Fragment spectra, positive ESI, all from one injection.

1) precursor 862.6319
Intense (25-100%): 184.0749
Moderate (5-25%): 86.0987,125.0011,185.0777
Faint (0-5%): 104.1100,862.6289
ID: phosphatidylcholine; PC 42:6; C50H88NO8P; [M+H]+. Retention 6.3 min.

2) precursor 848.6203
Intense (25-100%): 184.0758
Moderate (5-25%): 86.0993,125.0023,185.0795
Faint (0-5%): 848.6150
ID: The ion is C49H87NO8P+. Class: Glycerophospholipids. Retention 6.2 min.

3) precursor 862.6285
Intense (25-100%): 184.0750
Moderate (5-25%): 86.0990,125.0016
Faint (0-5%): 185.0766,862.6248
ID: PC 42:6, C50H88NO8P, [M+H]+; phosphatidylcholine by its class-specific fragments. Retention 6.3 min.

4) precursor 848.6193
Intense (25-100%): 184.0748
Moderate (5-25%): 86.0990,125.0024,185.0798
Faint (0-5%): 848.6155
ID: The ion is C49H87NO8P+. Class: Glycerophospholipids. Retention 6.2 min.

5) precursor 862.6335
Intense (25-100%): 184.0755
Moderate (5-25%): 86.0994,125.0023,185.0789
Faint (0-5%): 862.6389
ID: PC 42:6, C50H88NO8P, [M+H]+; phosphatidylcholine by its class-specific fragments. Retention 6.3 min.

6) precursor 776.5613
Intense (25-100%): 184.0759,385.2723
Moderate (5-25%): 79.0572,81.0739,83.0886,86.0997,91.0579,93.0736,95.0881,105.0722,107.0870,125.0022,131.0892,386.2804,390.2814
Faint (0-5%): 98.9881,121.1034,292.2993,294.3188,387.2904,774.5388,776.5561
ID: The ion is C45H79NO7P+. Class: Glycerophospholipids. Retention 6.3 min.

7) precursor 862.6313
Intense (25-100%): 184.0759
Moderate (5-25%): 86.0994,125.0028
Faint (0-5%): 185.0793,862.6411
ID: Lipid: PC 42:6 (C50H88NO8P, [M+H]+). Retention 6.3 min.

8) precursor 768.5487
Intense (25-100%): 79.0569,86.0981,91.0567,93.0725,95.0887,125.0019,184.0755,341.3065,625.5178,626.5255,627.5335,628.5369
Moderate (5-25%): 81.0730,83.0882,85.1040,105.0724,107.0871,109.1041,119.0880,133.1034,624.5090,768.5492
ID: Assigned ions: 626.5255 C37H73NO4P+, 624.5090 C37H71NO4P+, 341.3065 C21H41O3+, 107.0871 C8H11+, 86.0981 C5H12N+. The ion is C43H79NO8P+. Class: Glycerophospholipids. Retention 6.3 min.

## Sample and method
Source: Mus musculus
Acquired on: maXis
Health: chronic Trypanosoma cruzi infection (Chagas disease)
Material: heart tissue
Study: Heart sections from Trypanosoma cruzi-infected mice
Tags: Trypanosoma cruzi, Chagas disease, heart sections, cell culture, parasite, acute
